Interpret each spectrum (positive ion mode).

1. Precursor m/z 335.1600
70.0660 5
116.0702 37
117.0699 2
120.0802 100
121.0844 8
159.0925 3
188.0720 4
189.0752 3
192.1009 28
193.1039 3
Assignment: Ion C17H23N2O5+, likely [M+H]+ of C17H22N2O5; structure open. (p = 0.96). RT = 4.0 min.
Peaks: 192.1009 C11H14NO2+; 120.0802 C8H10N+; 116.0702 C5H10NO2+; 70.0660 C4H8N+
Candidates for C17H22N2O5 [M+H]+, with the chance of each: CC(O)C(=O)NC(Cc1ccccc1)C(=O)N1CCCC1C(=O)O (in silico): 0.22; something else: 0.78

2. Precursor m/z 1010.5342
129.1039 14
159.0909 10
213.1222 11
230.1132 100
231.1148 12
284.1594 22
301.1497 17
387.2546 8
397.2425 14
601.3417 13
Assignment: Unknown. RT = 4.6 min

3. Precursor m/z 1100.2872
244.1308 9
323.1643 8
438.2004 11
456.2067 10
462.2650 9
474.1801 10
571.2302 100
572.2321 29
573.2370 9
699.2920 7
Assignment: No annotation. RT = 4.9 min

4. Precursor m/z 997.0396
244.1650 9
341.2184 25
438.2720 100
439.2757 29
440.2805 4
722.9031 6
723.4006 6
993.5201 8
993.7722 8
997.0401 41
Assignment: No annotation. RT = 5.1 min

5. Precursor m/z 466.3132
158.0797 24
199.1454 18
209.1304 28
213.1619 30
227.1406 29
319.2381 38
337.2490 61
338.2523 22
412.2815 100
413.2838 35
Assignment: C26H43NO6, seen as [M+H]+. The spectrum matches glycocholic acid, CC(CCC(=O)NCC(=O)O)C1CCC2C3C(O)CC4CC(O)CCC4(C)C3CC(O)C12C (MSI level 2). RT = 5.3 min.
Peaks: 337.2490 C24H33O+; 227.1406 C16H19O+; 213.1619 C16H21+; 209.1304 C16H17+; 158.0797 C7H12NO3+ (*C(C)CCC(=O)NCC(=O)O)

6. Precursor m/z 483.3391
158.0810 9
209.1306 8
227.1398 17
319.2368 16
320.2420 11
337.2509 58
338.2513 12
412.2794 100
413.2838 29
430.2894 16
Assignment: Formula C26H43NO6, ion [M+NH4]+. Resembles glycocholic acid (CC(CCC(=O)NCC(=O)O)C1CCC2C3C(O)CC4CC(O)CCC4(C)C3CC(O)C12C) but not peak for peak; possibly an isomer. RT = 5.3 min.
Peaks: 320.2420 C16H34NO5+; 319.2368 C19H31N2O2+; 227.1398 C11H19N2O3+; 209.1306 C16H17+; 158.0810 C7H12NO3+

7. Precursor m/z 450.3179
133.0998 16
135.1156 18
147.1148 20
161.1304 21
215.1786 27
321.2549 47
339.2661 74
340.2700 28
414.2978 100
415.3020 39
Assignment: Glycoursodeoxycholic acid, CC(CCC(=O)NCC(=O)O)C1CCC2C3C(O)CC4CC(O)CCC4(C)C3CCC12C or a close isomer (C26H43NO5, [M+H]+). (p = 0.98). RT = 5.9 min.
Peaks: 414.2978 C26H40NO3+; 339.2661 C24H35O+; 321.2549 C24H33+; 215.1786 C16H23+; 135.1156 C10H15+; 133.0998 C10H13+
Candidates for C26H43NO5 [M+H]+, with the chance of each: Glycoursodeoxycholic acid, CC(CCC(=O)NCC(=O)O)C1CCC2C3C(O)CC4CC(O)CCC4(C)C3CCC12C: 0.41; glycodeoxycholic acid, CC(CCC(=O)NCC(=O)O)C1CCC2C3CCC4CC(O)CCC4(C)C3CC(O)C12C: 0.03; something else: 0.56

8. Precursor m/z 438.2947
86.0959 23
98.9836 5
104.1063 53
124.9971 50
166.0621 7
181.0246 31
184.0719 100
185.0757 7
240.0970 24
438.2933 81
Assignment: Ion C21H45NO6P+, likely [M+H]+ of C21H44NO6P; structure open. (p = 0.92). RT = 6.2 min.
Peaks: 438.2933 C21H45NO6P+ precursor; 240.0970 C8H19NO5P+; 184.0719 C5H15NO4P+; 181.0246 C5H10O5P+; 166.0621 C5H13NO3P+; 104.1063 C5H14NO+; 98.9836 H4O4P+; 86.0959 C5H12N+

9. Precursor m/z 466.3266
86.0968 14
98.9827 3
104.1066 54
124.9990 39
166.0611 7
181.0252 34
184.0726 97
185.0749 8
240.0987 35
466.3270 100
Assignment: Ion C23H49NO6P+, likely [M+H]+ of C23H48NO6P; structure open. (p = 0.98). RT = 6.8 min.
Peaks: 466.3270 C23H49NO6P+ precursor; 240.0987 C8H19NO5P+; 184.0726 C5H15NO4P+; 181.0252 C5H10O5P+; 166.0611 C5H13NO3P+; 124.9990 C2H6O4P+; 104.1066 C5H14NO+; 86.0968 C5H12N+

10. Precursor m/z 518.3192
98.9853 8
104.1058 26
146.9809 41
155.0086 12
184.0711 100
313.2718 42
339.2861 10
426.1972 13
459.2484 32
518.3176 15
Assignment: Ion formula C24H50NNaO7P+; adduct and structure open. (p = 1.00). RT = 6.9 min.
Peaks: 518.3176 C24H50NNaO7P+ precursor; 459.2484 C21H41NaO7P+; 313.2718 C19H37O3+; 146.9809 C2H5NaO4P+; 104.1058 C5H14NO+

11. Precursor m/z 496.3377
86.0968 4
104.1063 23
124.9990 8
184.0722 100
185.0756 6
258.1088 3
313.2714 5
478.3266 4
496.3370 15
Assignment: LPC 16:0, C24H50NO7P, [M+H]+; lysophosphatidylcholine by its class-specific fragments. Branching and the place of the chain on the backbone are not determined. RT = 7.1 min.
Peaks: 496.3370 C24H51NO7P+ precursor; 313.2714 C19H37O3+; 184.0722 C5H15NO4P+; 124.9990 C2H6O4P+; 104.1063 C5H14NO+; 86.0968 C5H12N+

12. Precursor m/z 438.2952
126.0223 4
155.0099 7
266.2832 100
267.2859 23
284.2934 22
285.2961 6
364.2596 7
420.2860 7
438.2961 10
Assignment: [M+H]+ of C21H44NO6P. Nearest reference: LPE O-16:1; the fit is partial. RT = 7.2 min.
Peaks: 438.2961 C21H45NO6P+ precursor; 420.2860 C21H43NO5P+; 364.2596 C18H39NO4P+; 284.2934 C18H38NO+; 266.2832 C18H36N+; 155.0099 C3H8O5P+

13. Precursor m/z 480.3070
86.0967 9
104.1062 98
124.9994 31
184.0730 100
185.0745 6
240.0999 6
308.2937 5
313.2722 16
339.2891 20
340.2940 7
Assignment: Ion formula C23H47NO7P+; adduct and structure open. (p = 1.00). RT = 7.2 min.
Peaks: 339.2891 C21H39O3+; 313.2722 C19H37O3+; 308.2937 C20H38NO+; 184.0730 C5H15NO4P+; 124.9994 C2H6O4P+; 104.1062 C5H14NO+; 86.0967 C5H12N+

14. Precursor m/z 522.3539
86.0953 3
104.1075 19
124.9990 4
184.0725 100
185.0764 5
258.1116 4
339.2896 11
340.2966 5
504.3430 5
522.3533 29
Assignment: Fragments are those of a lysophosphatidylcholine. Mass fits LPC 18:1, C26H52NO7P, as [M+H]+. RT = 7.3 min.
Peaks: 522.3533 C26H53NO7P+ precursor; 504.3430 C26H51NO6P+; 339.2896 C21H39O3+; 184.0725 C5H15NO4P+; 124.9990 C2H6O4P+; 104.1075 C5H14NO+

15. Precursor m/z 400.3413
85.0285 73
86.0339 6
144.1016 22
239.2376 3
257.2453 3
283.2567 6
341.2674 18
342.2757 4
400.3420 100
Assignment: Lipid: CAR 16:0 (C23H45NO4, [M+H]+). RT = 7.4 min.
Peaks: 400.3420 C23H46NO4+ precursor; 341.2674 C20H37O4+; 257.2453 C16H33O2+; 239.2376 C16H31O+; 144.1016 C7H14NO2+; 85.0285 C4H5O2+

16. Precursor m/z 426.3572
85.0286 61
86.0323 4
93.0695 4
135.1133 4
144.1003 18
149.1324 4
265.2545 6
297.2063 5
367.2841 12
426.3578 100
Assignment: CAR 18:1, C25H47NO4, [M+H]+; acylcarnitine by its class-specific fragments. RT = 7.5 min.
Peaks: 426.3578 C25H48NO4+ precursor; 367.2841 C22H39O4+; 297.2063 C17H29O4+; 265.2545 C18H33O+; 149.1324 C11H17+; 144.1003 C7H14NO2+; 93.0695 C7H9+; 85.0286 C4H5O2+

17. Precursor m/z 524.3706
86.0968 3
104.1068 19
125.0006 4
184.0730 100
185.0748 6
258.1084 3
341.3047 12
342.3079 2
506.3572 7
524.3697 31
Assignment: Fragments are those of a lysophosphatidylcholine. Mass fits LPC 18:0, C26H54NO7P, as [M+H]+. RT = 7.6 min.
Peaks: 524.3697 C26H55NO7P+ precursor; 506.3572 C26H53NO6P+; 341.3047 C21H41O3+; 184.0730 C5H15NO4P+; 125.0006 C2H6O4P+; 104.1068 C5H14NO+

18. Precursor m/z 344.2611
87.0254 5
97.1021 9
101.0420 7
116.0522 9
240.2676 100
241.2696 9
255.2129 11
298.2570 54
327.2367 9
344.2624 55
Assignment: Ion C19H38NO2S+, likely [M+H]+ of C19H37NO2S; structure open. (p = 0.98). RT = 7.8 min.
Peaks: 344.2624 C19H38NO2S+ precursor; 327.2367 C19H35O2S+; 298.2570 C18H36NS+; 255.2129 C16H31S+; 240.2676 C16H34N+; 116.0522 C5H10NS+; 101.0420 C5H9S+; 97.1021 C7H13+; 87.0254 C4H7S+
Candidates for C19H37NO2S [M+H]+, with the chance of each: CCCCCCCCCCCCCCCC1NC(C(=O)O)CS1 (in silico): 0.21; something else: 0.79

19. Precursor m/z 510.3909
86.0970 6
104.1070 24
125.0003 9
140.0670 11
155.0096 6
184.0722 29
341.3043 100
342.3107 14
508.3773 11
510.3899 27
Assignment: Ion C26H57NO6P+, likely [M+H]+ of C26H56NO6P; structure open. (p = 0.97). RT = 7.9 min.
Peaks: 510.3899 C26H57NO6P+ precursor; 341.3043 C21H41O3+; 184.0722 C5H15NO4P+; 155.0096 C3H8O5P+; 125.0003 C2H6O4P+; 104.1070 C5H14NO+; 86.0970 C5H12N+

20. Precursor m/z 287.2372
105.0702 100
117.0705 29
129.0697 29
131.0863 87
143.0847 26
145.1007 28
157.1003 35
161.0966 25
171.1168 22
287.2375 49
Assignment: Ion formula C20H31O+; adduct and structure open. (p = 1.00). RT = 8.5 min.
Peaks: 287.2375 C20H31O+ precursor; 171.1168 C13H15+; 161.0966 C11H13O+; 157.1003 C12H13+; 145.1007 C11H13+; 143.0847 C11H11+; 131.0863 C10H11+; 129.0697 C10H9+; 117.0705 C9H9+; 105.0702 C8H9+

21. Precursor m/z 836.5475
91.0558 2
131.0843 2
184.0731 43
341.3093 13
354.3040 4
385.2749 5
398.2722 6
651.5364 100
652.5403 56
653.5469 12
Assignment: Fragments are those of a phosphatidylserine. Mass fits PS 40:6, C46H78NO10P, as [M+H]+. RT = 9.1 min.
Peaks: 385.2749 C25H37O3+

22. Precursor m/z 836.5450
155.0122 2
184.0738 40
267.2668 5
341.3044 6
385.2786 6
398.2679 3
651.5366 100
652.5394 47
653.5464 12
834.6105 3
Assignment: Fragments are those of a phosphatidylserine. Mass fits PS 40:6, C46H78NO10P, as [M+H]+. Sum composition; the individual chains are not resolved. RT = 9.2 min.
Peaks: 341.3044 C21H41O3+; 267.2668 C18H35O+

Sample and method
Source given for the study: food metagenome
Instrument: maXis
Sample: material: Spleen_beef; method: C18 reverse phase UHPLC, ESI positive, Bruker maXis impact HD; setting: solid material, frozen; extract: ethanol-water (19:1)
Project: GFOP - Food - Beverage - Data set 1
Keywords: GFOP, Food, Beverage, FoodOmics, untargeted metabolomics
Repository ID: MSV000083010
